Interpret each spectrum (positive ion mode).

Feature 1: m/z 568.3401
Strong (> 20 %): [104.1066 [C5H14NO+]	184.0729 [C5H15NO4P+]	568.3397 [C30H51NO7P+ precursor]]
Weak (≤ 20 %): [124.9995 [C2H6O4P+]	185.0759	507.2494	550.3286 [C30H49NO6P+ (loss of H2O)]]
Which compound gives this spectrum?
Level 3: LPC 22:6 | C30H50NO7P | [M+H]+. RT 6.8 min.

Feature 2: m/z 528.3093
Strong (> 20 %): [356.2965	387.2893 [C25H39O3+ (loss of C2H8NO4P)]	388.2910]
Weak (≤ 20 %): [91.0533 [C7H7+]	93.0691 [C7H9+]	98.9830 [H4O4P+]	119.0863	131.0849 [C10H11+]	159.1166 [C12H15+]	385.2729 [C25H37O3+ (loss of C2H10NO4P)]]
Annotation?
Fragments are those of a lysophosphatidylethanolamine. Mass fits LPE 22:5, C27H46NO7P, as [M+H]+. RT 6.9 min.

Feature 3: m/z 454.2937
Strong (> 20 %): [313.2741 [C19H37O3+ (loss of C2H8NO4P)]	314.2775]
Weak (≤ 20 %): [282.2797]
What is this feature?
Level 3: LPE 16:0 | C21H44NO7P | [M+H]+. RT 7.0 min.

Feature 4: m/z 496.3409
Strong (> 20 %): [104.1067 [C5H14NO+]	184.0733 [C5H15NO4P+]	496.3409 [C24H51NO7P+ precursor]]
Weak (≤ 20 %): [86.0964 [C5H12N+]	124.9993 [C2H6O4P+]	185.0764	313.2745	478.3304]
What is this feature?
Level 3: LPC 16:0 | C24H50NO7P | [M+H]+. RT 7.0 min.

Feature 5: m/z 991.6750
Strong (> 20 %): [496.3405	497.3437]
Weak (≤ 20 %): [104.1066 [C5H14NO+]	184.0732 [C5H15NO4P+]	478.3300	498.3463	991.6747 [C48H101N2O14P2+ precursor]]
Identity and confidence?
Composition C48H101N2O14P2+; not identified further. RT 7.1 min.

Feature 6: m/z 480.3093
Strong (> 20 %): [339.2897 [C21H39O3+ (loss of C2H8NO4P)]	340.2929]
Weak (≤ 20 %): [308.2956]
What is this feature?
LPE 18:1, C23H46NO7P, [M+H]+; lysophosphatidylethanolamine by its class-specific fragments. Double-bond position and branching are not determined. RT 7.1 min.

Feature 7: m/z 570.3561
Strong (> 20 %): [104.1066 [C5H14NO+]	184.0732 [C5H15NO4P+]	570.3564 [C30H53NO7P+ precursor]]
Weak (≤ 20 %): [125.0003 [C2H6O4P+]	185.0770	552.3494]
Which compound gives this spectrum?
lysophosphatidylcholine; LPC 22:5; C30H52NO7P; [M+H]+. The chain is known only by its carbons and double bonds. RT 7.1 min.

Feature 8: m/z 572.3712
Strong (> 20 %): [104.1070 [C5H14NO+]	184.0729 [C5H15NO4P+]	572.3714 [C30H55NO7P+ precursor]]
Weak (≤ 20 %): [185.0769	554.3575 [C30H53NO6P+ (loss of H2O)]]
What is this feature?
[M+H]+ of LPC 22:4, C30H54NO7P (rule-based lipid annotation). RT 7.3 min.

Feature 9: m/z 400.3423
Strong (> 20 %): [85.0280 [C4H5O2+]	144.1013 [C7H14NO2+]	341.2681 [C20H37O4+ (loss of C3H9N)]	400.3437 [C23H46NO4+ precursor]]
Weak (≤ 20 %): [86.0320	239.2378	339.2189]
Best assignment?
Fragments are those of a acylcarnitine. Mass fits CAR 16:0, C23H45NO4, as [M+H]+. RT 7.4 min.

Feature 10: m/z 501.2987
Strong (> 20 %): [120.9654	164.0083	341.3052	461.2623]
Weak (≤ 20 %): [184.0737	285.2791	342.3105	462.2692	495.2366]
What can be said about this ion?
Unknown. RT 7.5 min.

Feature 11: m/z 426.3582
Strong (> 20 %): [85.0281 [C4H5O2+]	426.3579 [C25H48NO4+ precursor]]
Weak (≤ 20 %): [86.0326	135.1134	144.1009 [C7H14NO2+]	241.1421 [C13H21O4+ (loss of C12H27N)]	247.2416 [C18H31+ (loss of C7H17NO4)]	297.2041 [C17H29O4+ (loss of C8H19N)]	367.2842 [C22H39O4+ (loss of C3H9N)]	368.2842]
Annotation?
Fragments are those of a acylcarnitine. Mass fits CAR 18:1, C25H47NO4, as [M+H]+. RT 7.6 min.

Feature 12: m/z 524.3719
Strong (> 20 %): [104.1066 [C5H14NO+]	184.0732 [C5H15NO4P+]	524.3720 [C26H55NO7P+ precursor]]
Weak (≤ 20 %): [124.9994 [C2H6O4P+]	185.0763	341.3055 [C21H41O3+ (loss of C5H14NO4P)]	506.3616]
Which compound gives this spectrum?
LPC 18:0, C26H54NO7P, [M+H]+; lysophosphatidylcholine by its class-specific fragments. RT 7.7 min.

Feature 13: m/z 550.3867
Strong (> 20 %): [104.1068 [C5H14NO+]	184.0728 [C5H15NO4P+]	550.3878 [C28H57NO7P+ precursor]]
Weak (≤ 20 %): [124.9992 [C2H6O4P+]	185.0766	532.3762 [C28H55NO6P+ (loss of H2O)]]
What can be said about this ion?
lysophosphatidylcholine; LPC 20:1; C28H56NO7P; [M+H]+. RT 7.8 min.

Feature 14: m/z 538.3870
Strong (> 20 %): [104.1063 [C5H14NO+]	184.0727 [C5H15NO4P+]	538.3864 [C27H57NO7P+ precursor]]
Weak (≤ 20 %): [124.9984	185.0756	355.3194 [C22H43O3+ (loss of C5H14NO4P)]	520.3766 [C27H55NO6P+ (loss of H2O)]]
What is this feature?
[M+H]+ of LPC 19:0, C27H56NO7P (rule-based lipid annotation). RT 8.0 min.

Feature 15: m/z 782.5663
Strong (> 20 %): [184.0731]
Weak (≤ 20 %): [146.9801	577.5165	599.5013	723.4916 [C39H73NaO8P+ (loss of C3H9N)]	782.5668 [C42H82NNaO8P+ precursor]]
What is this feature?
Composition C42H82NNaO8P+; not identified further. RT 8.1 min.

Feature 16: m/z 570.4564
Strong (> 20 %): [89.0582	133.0853 [C6H13O3+]	177.1110 [C8H17O4+]	371.2274 [C16H35O9+ (loss of C13H29N)]]
Weak (≤ 20 %): [134.0880	195.1224 [C8H19O5+]	221.1362	327.2029	372.2296	570.4586 [C29H64NO9+ precursor]]
What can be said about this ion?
Ion C29H64NO9+, likely [M+NH4]+ of C29H60O9; structure open. RT 8.1 min.
Ranked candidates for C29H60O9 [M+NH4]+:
- CCCCCCCCCCCC(C)OCCOCCOCCOCCOCCOCCOCCOCCO: 26%
- CCCCCCCCCCCCCOCCOCCOCCOCCOCCOCCOCCOCCO: 14%
- CCCCCCCCCCC(CC)OCCOCCOCCOCCOCCOCCOCCOCCO (in silico): 4%
- CCCCCCC(CCCCCC)OCCOCCOCCOCCOCCOCCOCCOCCO (in silico): 3%
- something else: 53%

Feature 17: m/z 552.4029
Strong (> 20 %): [104.1063 [C5H14NO+]	184.0731 [C5H15NO4P+]	552.4026 [C28H59NO7P+ precursor]]
Weak (≤ 20 %): [185.0756	534.3937]
Identity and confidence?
lysophosphatidylcholine; LPC 20:0; C28H58NO7P; [M+H]+. RT 8.3 min.

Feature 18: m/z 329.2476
Strong (> 20 %): [105.0694 [C8H9+]	119.0846 [C9H11+]	121.1003 [C9H13+]	131.0843 [C10H11+ (loss of C12H22O2)]	133.0999 [C10H13+ (loss of C12H20O2)]	145.1002 [C11H13+ (loss of C11H20O2)]	147.1161 [C11H15+ (loss of C11H18O2)]	159.1165 [C12H15+ (loss of C10H18O2)]	161.1325 [C12H17+ (loss of C10H16O2)]	329.2472 [C22H33O2+ precursor]]
Annotation?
Composition C22H33O2+; not identified further. Class: Fatty Acyls. RT 8.5 min.

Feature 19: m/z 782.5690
Strong (> 20 %): [146.9813 [C2H5NaO4P+]	184.0731	723.4938 [C39H73NaO8P+ (loss of C3H9N)]	782.5679 [C42H82NNaO8P+ precursor]]
Weak (≤ 20 %): [185.0761	577.5189 [C37H69O4+]	578.5247	599.5016	600.5055	724.4977]
Identity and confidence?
Composition C42H82NNaO8P+; not identified further. Class: Glycerophospholipids. RT 8.6 min.

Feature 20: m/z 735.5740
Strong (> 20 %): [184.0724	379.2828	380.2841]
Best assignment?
Unassigned. RT 8.7 min.

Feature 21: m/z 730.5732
Strong (> 20 %): [184.0718 [C5H15NO4P+]	589.5574	590.5640 [C35H77NO3P+ (loss of C6H4O4)]]
Weak (≤ 20 %): [113.1331 [C8H17+]	185.0753	306.2809	591.5840]
What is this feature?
Composition C41H81NO7P+; not identified further. RT 8.7 min.

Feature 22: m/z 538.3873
Strong (> 20 %): [397.3670 [C25H49O3+ (loss of C2H8NO4P)]	398.3714]
Weak (≤ 20 %): [155.0087	216.0641	339.2184	357.2394 [C16H38O6P+ (loss of C11H19NO)]	366.3738	478.3363	504.3479]
Best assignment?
Fragments are those of a lysophosphatidylethanolamine. Mass fits LPE 22:0, C27H56NO7P, as [M+H]+. RT 8.9 min.

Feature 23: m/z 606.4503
Strong (> 20 %): [104.1065 [C5H14NO+]	184.0734 [C5H15NO4P+]	606.4486 [C32H65NO7P+ precursor]]
Weak (≤ 20 %): [185.0765	544.3495	588.4435]
Annotation?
lysophosphatidylcholine; LPC 24:1; C32H64NO7P; [M+H]+. RT 9.1 min.

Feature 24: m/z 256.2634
Strong (> 20 %): [84.0801 [C5H10N+ (loss of C11H24O)]	238.2525 [C16H32N+ (loss of H2O)]	256.2635 [C16H34NO+ precursor]]
Weak (≤ 20 %): [69.0698 [C5H9+ (loss of C11H25NO)]	70.0658 [C4H8N+ (loss of C12H26O)]	83.0854 [C6H11+ (loss of C10H23NO)]	97.1004 [C7H13+ (loss of C9H21NO)]	98.0960 [C6H12N+ (loss of C10H22O)]	196.2053 [C13H26N+ (loss of C3H8O)]	239.2581]
Which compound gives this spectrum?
Ion C16H34NO+, likely [M+H]+ of C16H33NO; structure open. RT 9.2 min.

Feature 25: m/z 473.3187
Strong (> 20 %): [305.1305 [C17H22O3P+ (loss of C12H24)]	361.1926 [C21H30O3P+ (loss of C8H16)]	362.1954]
Weak (≤ 20 %): [249.0675 [C13H14O3P+]	306.1336	417.2558 [C25H38O3P+ (loss of C4H8)]	418.2575]
What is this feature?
Ion C29H46O3P+, likely [M+H]+ of C29H45O3P; structure open. Class: Benzene and substituted derivatives. RT 9.8 min.
Ranked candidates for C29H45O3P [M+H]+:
- CC(C)(C)c1ccc(OP(C)(=O)Oc2ccc(C(C)(C)C)cc2C(C)(C)C)c(C(C)(C)C)c1: 25%
- bis(2,4-ditert-butylphenyl) methyl phosphite, COP(Oc1ccc(C(C)(C)C)cc1C(C)(C)C)Oc1ccc(C(C)(C)C)cc1C(C)(C)C: 14%
- Cc1cc(C(C)(C)C)c(OP(O)Oc2ccc(C(C)(C)C)cc2C(C)(C)C)c(C(C)(C)C)c1: 11%
- something else: 50%

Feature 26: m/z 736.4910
Strong (> 20 %): [184.0733 [C5H15NO4P+]	191.1787 [C14H23+]	593.4573 [C39H61O4+ (loss of C2H10NO4P)]	594.4613	595.4688]
Weak (≤ 20 %): [93.0692 [C7H9+]	121.1006 [C9H13+]	135.1165 [C10H15+]	307.2265 [C19H31O3+]	361.2737 [C23H37O3+]]
Annotation?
Composition C41H71NO8P+; not identified further. RT 9.9 min.

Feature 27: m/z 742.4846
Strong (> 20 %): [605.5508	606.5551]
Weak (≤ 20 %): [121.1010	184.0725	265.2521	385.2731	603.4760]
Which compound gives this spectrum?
Not annotated. RT 10.0 min.

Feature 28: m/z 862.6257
Strong (> 20 %): [264.2685 [C18H34N+]	265.2721	520.5093 [C34H66NO2+]	521.5120]
Weak (≤ 20 %): [252.2685 [C17H34N+]	282.2792 [C18H36NO+]	502.4988 [C34H64NO+]	682.5619 [C40H76NO7+ (loss of C6H12O6)]	683.5647	844.6148 [C46H86NO12+ (loss of H2O)]]
Which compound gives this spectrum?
C46H87NO13, seen as [M+H]+: Hex2Cer 18:1;O2/16:0. RT 10.0 min.

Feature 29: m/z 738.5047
Strong (> 20 %): [595.4706	597.4871 [C39H65O4+ (loss of C2H8NO4P)]	598.4905]
Weak (≤ 20 %): [184.0731 [C5H15NO4P+]	263.2374 [C18H31O+]	596.4756	599.4957]
What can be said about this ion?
Composition C41H73NO8P+; not identified further. RT 10.1 min.

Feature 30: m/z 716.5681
Strong (> 20 %): [264.2683 [C18H34N+]	518.4934 [C34H64NO2+ (loss of C6H14O7)]]
Weak (≤ 20 %): [252.2681 [C17H34N+]	265.2719	282.2787 [C18H36NO+]	506.4940 [C33H64NO2+]	519.4965	536.5048	537.5084	698.5565 [C40H76NO8+ (loss of H2O)]]
Best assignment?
Ion C40H78NO9+, likely [M+H]+ of C40H77NO9; structure open. Class: Sphingolipids. RT 10.3 min.

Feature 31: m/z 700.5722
Strong (> 20 %): [264.2685 [C18H34N+]	265.2719]
Weak (≤ 20 %): [184.0734	252.2683 [C17H34N+]	282.2798	502.4989 [C34H64NO+ (loss of C6H14O7)]	520.5101	521.5117	682.5627 [C40H76NO7+ (loss of H2O)]	683.5670]
Identity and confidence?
Lipid: HexCer 18:1;O2/16:0 (C40H77NO8, [M+H]+). RT 10.5 min.

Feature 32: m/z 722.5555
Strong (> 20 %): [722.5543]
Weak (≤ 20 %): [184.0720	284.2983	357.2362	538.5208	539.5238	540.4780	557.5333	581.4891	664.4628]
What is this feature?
No confident match or formula. RT 10.5 min.

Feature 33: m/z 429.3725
Strong (> 20 %): [165.0905 [C10H13O2+]	177.0912 [C11H13O2+]	205.1218 [C13H17O2+]	429.3718 [C29H49O2+ precursor]]
Weak (≤ 20 %): [149.0954 [C10H13O+]	163.1110 [C11H15O+]	166.0944	175.1109 [C12H15O+]	191.1063 [C12H15O2+]	219.1376 [C14H19O2+]]
What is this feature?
Composition C29H49O2+; not identified further. Class: Prenol lipids. RT 10.5 min.

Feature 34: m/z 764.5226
Strong (> 20 %): [184.0731 [C5H15NO4P+]	337.2744	623.5036 [C41H67O4+ (loss of C2H8NO4P)]	624.5070]
Weak (≤ 20 %): [185.0761	203.1791 [C15H23+]	263.2380	338.2764	621.4885 [C41H65O4+ (loss of C2H10NO4P)]	625.5114]
Best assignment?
Composition C43H75NO8P+; not identified further. RT 10.6 min.

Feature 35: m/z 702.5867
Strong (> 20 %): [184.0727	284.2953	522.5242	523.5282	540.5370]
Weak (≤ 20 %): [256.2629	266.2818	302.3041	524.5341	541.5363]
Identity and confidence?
Unknown. RT 10.7 min.

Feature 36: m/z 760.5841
Strong (> 20 %): [184.0728 [C5H15NO4P+]	623.5044 [C41H67O4+ (loss of CH16NO4P)]]
Weak (≤ 20 %): [164.0082	185.0757	337.2756	339.2898 [C21H39O3+]	619.4689 [C34H68O7P+ (loss of C8H15NO)]	621.4874	624.5078	760.5871 [C42H83NO8P+ precursor]]
Which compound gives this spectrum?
Fragments are those of a phosphatidylcholine. Mass fits PC 34:1, C42H82NO8P, as [M+H]+. Only the total of carbons and double bonds is known. RT 10.8 min.

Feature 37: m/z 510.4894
Strong (> 20 %): [264.2684 [C18H34N+]	265.2719]
Weak (≤ 20 %): [252.2691	282.2775 [C18H36NO+]	508.5454]
What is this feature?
ceramide; Cer 18:1;O2/14:0; C32H63NO3; [M+H]+. RT 10.8 min.

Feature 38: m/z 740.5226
Strong (> 20 %): [264.2677 [C18H34N+]	597.4897	598.4929 [C35H69NO4P+ (loss of C6H6O4)]	599.5031 [C39H67O4+ (loss of C2H8NO4P)]	600.5094]
Weak (≤ 20 %): [252.2676 [C17H34N+]	313.2752 [C22H35N+•]	546.5256	564.5338 [C36H70NO3+ (loss of C5H5O5P)]	601.5103]
Best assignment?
PE 36:4, C41H74NO8P, [M+H]+; phosphatidylethanolamine by its class-specific fragments. RT 10.9 min.

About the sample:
Source given for the study: food metagenome
Mass spectrometer: maXis
Study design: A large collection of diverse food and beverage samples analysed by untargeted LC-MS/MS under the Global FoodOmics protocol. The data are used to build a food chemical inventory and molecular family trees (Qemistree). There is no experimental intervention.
Preparation in this study: Food samples extracted following Global FoodOmics protocol; analysed by untargeted LC-MS/MS on a maXis qTOF instrument; injection volume and dilution vary.
Material: quail egg
Method: dilution 5x
Study: GFOP - subsets - Qemistree
